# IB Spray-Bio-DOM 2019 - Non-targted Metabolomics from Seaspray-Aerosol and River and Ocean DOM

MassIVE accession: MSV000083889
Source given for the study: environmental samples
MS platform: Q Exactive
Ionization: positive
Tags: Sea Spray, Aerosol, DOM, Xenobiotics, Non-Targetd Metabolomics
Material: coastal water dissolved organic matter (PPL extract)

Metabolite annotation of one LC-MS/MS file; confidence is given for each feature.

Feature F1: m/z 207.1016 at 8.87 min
strong (>30%): 111.0441 [C6H7O2+ loss of C6H8O] 147.0804 [C10H11O+ loss of C2H4O2] 161.0962 [C11H13O+ loss of CH2O2] 189.0910 [C12H13O2+ loss of H2O] 207.1012 [precursor]
medium (5-30%): 105.0699 [C8H9+] 119.0856 [C9H11+ loss of C3H4O3] 133.1011 [C10H13+ loss of C2H2O3] 147.1168 175.0753 [C11H11O2+ loss of CH4O]
Result: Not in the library, but it fragments like Terrecyclic Acid (C=C1C(=O)CC2C3CCC(C(=O)O)C12CC3(C)C) offset by -42.0470 = -C3H6. (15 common, 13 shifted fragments) Likely C12H14O3, observed as [M+H]+. The scaffold is a hypothesis.

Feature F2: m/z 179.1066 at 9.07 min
strong (>30%): 133.1012 [C10H13+ loss of CH2O2] 161.0962 [C11H13O+ loss of H2O] 179.1066 [precursor]
medium (5-30%): 105.0700 [C8H9+ loss of C3H6O2] 119.0856 [C9H11+ loss of C2H4O2] 131.0855 143.0857 146.0727 [C10H10O+•]
weak (<5%): 91.0542 137.0962 [C9H13O+ loss of C2H2O]
Result: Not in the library, but it fragments like 1-acetyl-2,4-dimethoxybenzene (COc1ccc(C(C)=O)c(OC)c1) offset by -1.9793 = +CH2 -O. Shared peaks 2, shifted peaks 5. Likely C11H14O2, observed as [M+H]+. Treat the relationship as a lead only.

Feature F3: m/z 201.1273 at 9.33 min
strong (>30%): 186.1040 [C13H14O+•] 201.1275 [precursor]
medium (5-30%): 119.0857 [C9H11+ loss of C5H6O] 141.1274 159.1169 [C12H15+ loss of C2H2O]
weak (<5%): 131.0852 [C10H11+ loss of C4H6O] 143.0854 145.1012 [C11H13+ loss of C3H4O] 157.1015 183.1168 [C14H15+ loss of H2O]
Result: Ion formula C14H17O+; adduct and structure open.

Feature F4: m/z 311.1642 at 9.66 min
strong (>30%): 237.1279 [C17H17O+ loss of C3H6O2] 279.1379 [C19H19O2+ loss of CH4O]
medium (5-30%): 209.1157 311.1642 [precursor]
weak (<5%): 95.0856 [C7H11+] 107.0859 159.1175 209.1354 251.1449 296.1412
Result: Ion formula C20H23O3+; adduct and structure open.

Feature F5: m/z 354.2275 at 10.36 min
strong (>30%): 139.1118 [C9H15O+] 171.1380 [C10H19O2+]
medium (5-30%): 97.0648 [C6H9O+] 97.1012 [C7H13+] 111.1168 [C8H15+] 121.1013 [C9H13+] 193.0496 [C10H9O4+] 287.1653 [C18H23O3+ loss of CH9NO2] 305.1750 [C18H25O4+ loss of CH7NO]
weak (<5%): 95.0856 [C7H11+]
Result: C19H32NO5+; most likely C19H28O5 as [M+NH4]+. No structure assigned.

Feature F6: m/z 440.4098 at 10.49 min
strong (>30%): 283.2635 [C18H35O2+] 340.3213 [C21H42NO2+] 440.4091 [precursor]
medium (5-30%): 85.0648 [C5H9O+] 95.0853 [C7H11+] 102.0915 [C5H12NO+] 300.2896 [C18H38NO2+]
weak (<5%): 81.0698 [C6H9+] 123.1167 [C9H15+] 172.9931
Result: C27H54NO3+; most likely C27H53NO3 as [M+H]+. No structure assigned. Class: Fatty Acyls.
Structure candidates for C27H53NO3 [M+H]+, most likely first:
CCCCCCCCCCCCCCCC(=O)OCCN1C(C)(C)CC(O)CC1(C)C (in silico), p=0.20
other, p=0.80

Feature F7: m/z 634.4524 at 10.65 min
strong (>30%): 89.0598 [C4H9O2+] 133.0860 [C6H13O3+] 634.4531 [precursor]
medium (5-30%): 85.1014 [C6H13+] 87.0442 [C4H7O2+] 121.0649 [C8H9O+] 165.0911 [C10H13O2+] 177.1128 [C8H17O4+] 247.2060 [C17H27O+] 291.2320 [C19H31O2+]
Result: Ion formula C33H64NO10+; adduct and structure open.

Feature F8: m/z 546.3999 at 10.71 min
strong (>30%): 89.0597 121.0648 [C8H9O+] 133.0860 291.2318 [C19H31O2+]
medium (5-30%): 85.1013 [C6H13+] 165.0909 [C10H13O2+] 177.1125 247.2057 [C17H27O+] 403.2342 529.3717
Result: Ion formula C29H56NO8+; adduct and structure open. Class: Benzene and substituted derivatives.

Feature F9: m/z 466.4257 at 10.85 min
strong (>30%): 309.2787 [C20H37O2+] 366.3370 [C23H44NO2+] 466.4263 [precursor]
medium (5-30%): 81.0701 [C6H9+] 85.0649 [C5H9O+] 95.0857 [C7H11+] 102.0914 [C5H12NO+] 123.1170 [C9H15+] 326.3048 [C20H40NO2+]
weak (<5%): 121.1009 [C9H13+]
Result: Ion formula C29H56NO3+; adduct and structure open. Class: Fatty Acyls.

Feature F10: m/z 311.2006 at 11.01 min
strong (>30%): 95.0857 [C7H11+] 109.1012 [C8H13+] 121.1009 [C9H13+] 213.1269 [C15H17O+ loss of C6H10O] 269.1899 [C19H25O+ loss of C2H2O] 311.2003 [precursor]
medium (5-30%): 83.0858 [C6H11+] 123.1169 [C9H15+] 133.1011 [C10H13+] 149.0960 [C10H13O+]
Result: Ion formula C21H27O2+; adduct and structure open.

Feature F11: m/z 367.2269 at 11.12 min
strong (>30%): 367.2273 [precursor]
medium (5-30%): 337.1790 [C22H25O3+ loss of C2H6] 352.2040 [C23H28O3+•]
weak (<5%): 81.0701 [C6H9+] 83.0857 [C6H11+] 95.0854 [C7H11+] 109.1013 [C8H13+] 255.1023 [C16H15O3+] 311.1638 [C20H23O3+ loss of C4H8] 335.2003 [C23H27O2+ loss of CH4O]
Result: Ion formula C24H31O3+; adduct and structure open.

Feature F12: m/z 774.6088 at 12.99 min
strong (>30%): 112.0871 313.2740 [C19H37O3+] 339.2899 [C21H39O3+] 577.5192 [C37H69O4+]
medium (5-30%): 81.0701 [C6H9+] 83.0857 [C6H11+] 95.0856 [C7H11+] 97.1013 [C7H13+] 109.1012 [C8H13+] 121.1013 [C9H13+]
Result: Level 3: MGDG 16:0_18:1 | C43H80O10 | [M+NH4]+.
